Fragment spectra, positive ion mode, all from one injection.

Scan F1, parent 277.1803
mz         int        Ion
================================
55.0185    999        C3H3O+
81.0695    614        C6H9+
79.0536    508        C6H7+
55.0548    502        C4H7+
67.0542    502        C5H7+
107.0857   325        C8H11+
119.0843   309
95.0853    238        C7H11+
109.0654   219        C7H9O+
133.0998   211
137.0609   201
117.0700   189        C9H9+
69.0681    180
91.0527    172
83.0490    136        C5H7O+
82.0713    134
105.0680   133
142.0746   132
138.0614   124
171.8545   117
143.0827   114
81.0331    113        C5H5O+
145.1010   101        C11H13+
77.0369    98
160.0872   97
64.9779    92
93.0689    87         C7H9+
56.0581    77
ID: The ion is C17H25O3+. Confidence 0.95. tR 4.6 min.

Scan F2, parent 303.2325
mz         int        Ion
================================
275.2374   999        C19H31O+ (CO lost)
259.2404   722        C19H31+ (CO2 lost)
107.0871   701
109.1008   677        C8H13+
71.0857    545        C5H11+
93.0694    520        C7H9+
69.0697    486        C5H9+
71.0491    470        C4H7O+
157.1016   442        C12H13+
161.1336   403
81.0706    390        C6H9+
189.1628   380        C14H21+
149.1323   368        C11H17+
95.0842    368
121.1000   361
123.1158   358        C9H15+
287.2347   347
205.1566   338
159.1169   324        C12H15+
276.2393   312
171.1163   305        C13H15+
215.1409   304
167.1077   281
125.0580   278
79.0536    275        C6H7+
133.1025   267
151.0763   242
201.1625   241
ID: The ion is C20H31O2+. Confidence 1.00. tR 4.4 min.

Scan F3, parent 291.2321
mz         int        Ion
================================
91.0533    999        C7H7+
85.0647    952        C5H9O+
119.0852   751        C9H11+
69.0705    649        C5H9+
109.1019   553        C8H13+
93.0694    545        C7H9+
81.0711    480
67.0546    471        C5H7+
79.0543    434        C6H7+
55.0174    411        C3H3O+
142.0758   397
97.0624    388
166.0739   365
96.0422    364
135.1160   357        C10H15+
159.1160   346        C12H15+
212.0675   344
95.0837    323
121.1017   302        C9H13+
151.1101   300
58.0729    294
86.0675    288
71.0487    258        C4H7O+
80.9720    251
277.1167   251
117.0679   248
55.0544    221        C4H7+
161.0949   214
ID: The ion is C19H31O2+. Confidence 1.00. tR 4.6 min.
Chance of each structure for C19H30O2 [M+H]+: 24% androst-5-en-3beta,17beta-diol, CC12CCC(O)CC1=CCC1C2CCC2(C)C(O)CCC12 | 11% 4-Androstenediol, CC12CCC(O)C=C1CCC1C2CCC2(C)C(O)CCC12 | 3% Dihydrotestosterone, CC12CCC3C(CCC4CC(=O)CCC43C)C1CCC2O | 62% other

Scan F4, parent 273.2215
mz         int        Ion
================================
91.0543    999        C7H7+
77.0392    313        C6H5+
115.0550   281        C9H7+
81.0691    228        C6H9+
141.0691   226        C11H9+
105.0707   220        C8H9+
103.0541   201        C8H7+
142.0771   189        C11H10+•
104.0594   174
55.0546    166        C4H7+
156.0941   161        C12H12+•
129.0696   158        C10H9+
127.0537   157        C10H7+
78.0404    146
130.0777   141        C10H10+•
153.0706   139
65.0380    133        C5H5+
69.0707    132        C5H9+
117.0720   127
128.0632   126
79.0531    125
53.0390    106        C4H5+
133.1011   97         C10H13+
107.0860   97         C8H11+
55.0175    89         C3H3O+
179.0832   83
106.0758   79
134.0929   64
ID: The ion is C19H29O+. Confidence 1.00. tR 4.6 min.

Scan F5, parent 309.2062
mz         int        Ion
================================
137.0594   999        C8H9O2+
81.0695    174        C6H9+
95.0846    150        C7H11+
138.0624   119
135.1159   109        C10H15+
83.0489    107        C5H7O+
67.0546    104        C5H7+
149.1314   85
277.1801   79         C17H25O3+ (CH4O lost)
203.1766   78
189.1281   75         C13H17O+
165.0903   74         C10H13O2+
69.0696    73         C5H9+
265.1946   69
123.1161   69         C9H15+
231.1749   68         C16H23O+ (C2H6O3 lost)
103.1028   64
131.0834   64
55.0187    63         C3H3O+
181.1035   60
111.0431   60         C6H7O2+
139.1115   54         C9H15O+
193.1187   52
133.0991   52
221.1303   51
221.1894   49         C15H25O+ (C3H4O3 lost)
91.0543    48         C7H7+
56.0577    48
ID: The ion is C18H29O4+. Confidence 0.97. tR 4.4 min.
Chance of each structure for C18H28O4 [M+H]+: 23% 5-O-Methylembelin, CCCCCCCCCCCC1=C(O)C(=O)C=C(OC)C1=O | 5% 2-(3,4-dihydroxyphenyl)ethyl decanoate, CCCCCCCCCC(=O)OCCc1ccc(O)c(O)c1 | 4% dihydroferulic acid octyl ester, CCCCCCCCOC(=O)CCc1ccc(O)c(OC)c1 | 68% other

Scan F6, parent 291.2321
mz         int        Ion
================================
91.0539    999        C7H7+
93.0694    866        C7H9+
57.0700    781        C4H9+
65.0389    700        C5H5+
55.0180    683        C3H3O+
79.0535    594        C6H7+
116.0556   510
69.0683    502
81.0697    493        C6H9+
67.0530    449
119.0843   430
85.0619    368
53.0389    360        C4H5+
105.0677   286
81.0334    278        C5H5O+
111.0417   256
55.0531    253
117.0677   232
141.0684   206
133.0981   191
132.9058   164
95.0865    147
133.0632   115
203.0823   59
115.0566   54
ID: The ion is C19H31O2+. Confidence 1.00. tR 4.6 min.

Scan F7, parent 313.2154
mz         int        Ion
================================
128.0613   999        C10H8+•
91.0547    974        C7H7+
77.0386    876        C6H5+
107.0493   842        C7H7O+
65.0386    817        C5H5+
105.0682   746
79.0534    667        C6H7+
115.0553   464
143.0825   440
131.0857   385        C10H11+
144.0908   371
129.0687   364
107.0851   293        C8H11+
67.0532    292
51.0232    281        C4H3+
81.0311    274
72.0431    263
165.0678   261
117.0693   261        C9H9+
97.0651    260        C6H9O+
141.0693   252        C11H9+
154.0764   233
116.0626   231        C9H8+•
181.1001   210        C14H13+
144.0531   206
171.0799   206        C12H11O+
93.0687    201
55.0187    169        C3H3O+
ID: The ion is C21H29O2+. Confidence 0.99. tR 4.5 min.
Chance of each structure for C21H28O2 [M+H]+: 16% Tibolone, C#CC1(O)CCC2C3C(C)CC4=C(CCC(=O)C4)C3CCC21C | 3% C#CCC1(O)CCC2C3CCC4=C(CCC(=O)C4)C3CCC21C | 81% other

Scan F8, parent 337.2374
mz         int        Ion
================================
123.0798   999        C8H11O+
79.0536    577        C6H7+
55.0544    570        C4H7+
165.0914   480        C10H13O2+
91.0540    444        C7H7+
77.0389    380        C6H5+
67.0540    359        C5H7+
57.0330    246        C3H5O+
151.0754   236        C9H11O2+
81.0701    233        C6H9+
109.0659   208
124.0839   202
166.0996   169        C10H14O2+•
179.1071   160        C11H15O2+
105.0700   153        C8H9+
57.0694    146        C4H9+
95.0492    121        C6H7O+
193.1227   115        C12H17O2+
103.0545   101        C8H7+
65.0387    95         C5H5+
119.0844   95
69.0687    94
121.0647   90         C8H9O+
133.0628   89
93.0687    88
69.0335    84         C4H5O+
83.0496    80         C5H7O+
58.0291    79
ID: C20H33O4+; most likely C20H32O4 as [M+H]+. No structure assigned. Confidence 0.90. tR 4.4 min.

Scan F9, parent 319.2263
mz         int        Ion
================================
55.0547    999        C4H7+
91.0542    735        C7H7+
67.0540    655        C5H7+
79.0539    518        C6H7+
77.0384    370        C6H5+
115.0537   228        C9H7+
65.0389    216        C5H5+
55.0179    188
105.0689   182        C8H9+
119.0845   159        C9H11+
69.0330    156        C4H5O+
107.0844   142
93.0687    140
95.0833    138
135.0798   134        C9H11O+
145.0663   128
130.0795   124
128.0629   121        C10H8+•
57.0698    120        C4H9+
81.0705    102        C6H9+
92.0563    102
117.0680   101
51.0244    99
118.9198   96
141.0688   92         C11H9+
120.0841   78
69.0681    70
143.0865   66
ID: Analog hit: Mibolerone | CC1CC2=CC(=O)CCC2C2CCC3(C)C(CCC3(C)O)C12 | [M+H]+ | delta +15.9949 | +O. That gives C20H30O3 ([M+H]+). Reads as an extra oxygen (hydroxylated or oxidized form). The link is tentative. tR 4.5 min.

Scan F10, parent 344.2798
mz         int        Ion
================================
55.0545    999        C4H7+
79.0538    472        C6H7+
129.0181   398        C5H5O4+
69.0694    286        C5H9+
93.0690    195        C7H9+
81.0690    193        C6H9+
67.0533    190        C5H7+
77.0394    174        C6H5+
57.0705    148        C4H9+
76.0391    134        C2H6NO2+
71.0490    132        C4H7O+
91.0548    124        C7H7+
95.0844    120
93.0589    68
142.0773   67
103.0509   65
68.0574    65
143.0865   64
92.0575    64
120.9733   63
121.0995   55
130.0187   54
146.0708   47
111.0782   47
128.0609   46
129.0692   45         C10H9+
185.1329   45         C14H17+
105.0680   42
ID: The ion is C19H38NO4+. Confidence 0.98. tR 4.2 min.

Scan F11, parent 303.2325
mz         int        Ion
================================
275.2369   999        C19H31O+ (CO lost)
85.0650    759        C5H9O+
137.0594   740        C8H9O2+
137.1320   662        C10H17+
109.1007   552        C8H13+
276.2388   548
95.0861    536        C7H11+
205.1577   487        C14H21O+ (C6H10O lost)
105.0705   470        C8H9+
145.1009   470        C11H13+
57.0698    436        C4H9+
123.0797   385        C8H11O+
269.2247   347
287.2376   341
81.0706    337        C6H9+
131.0843   328
229.1927   328
191.1412   321
93.0680    319
203.1797   300        C15H23+
83.0843    296
71.0855    276        C5H11+
257.2243   267
163.1476   266        C12H19+
79.0534    263        C6H7+
117.0705   242        C9H9+
107.0843   235
125.0951   234        C8H13O+
ID: The ion is C20H31O2+. Confidence 1.00. tR 4.3 min.

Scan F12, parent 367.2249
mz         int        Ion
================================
105.0691   999        C8H9+
91.0541    703        C7H7+
117.0695   536        C9H9+
146.0730   434        C10H10O+•
55.0536    431        C4H7+
118.0781   338        C9H10+•
79.0539    311        C6H7+
57.0693    290        C4H9+
67.0536    266        C5H7+
77.0382    196        C6H5+
93.0692    195        C7H9+
133.0998   177
115.0543   162        C9H7+
65.0384    160        C5H5+
107.0489   155        C7H7O+
103.0534   130        C8H7+
83.0834    128
147.1132   119
144.0815   114
116.0630   108
121.0531   106
145.0636   99
127.0520   97
147.0750   94
119.0802   89
195.1232   88
56.0573    85
56.0495    76
ID: The ion is C22H32NaO3+. This ion alone may not settle the call. Confidence 0.97. tR 4.6 min.

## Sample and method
Source: Tunicata
Acquired on: 6545 Q-TOF LC/MS
Preparation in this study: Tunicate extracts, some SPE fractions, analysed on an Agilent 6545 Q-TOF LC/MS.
Sample metadata: method: Agilent 6545 Q-TOF LC/MS; material: tunicate
Title: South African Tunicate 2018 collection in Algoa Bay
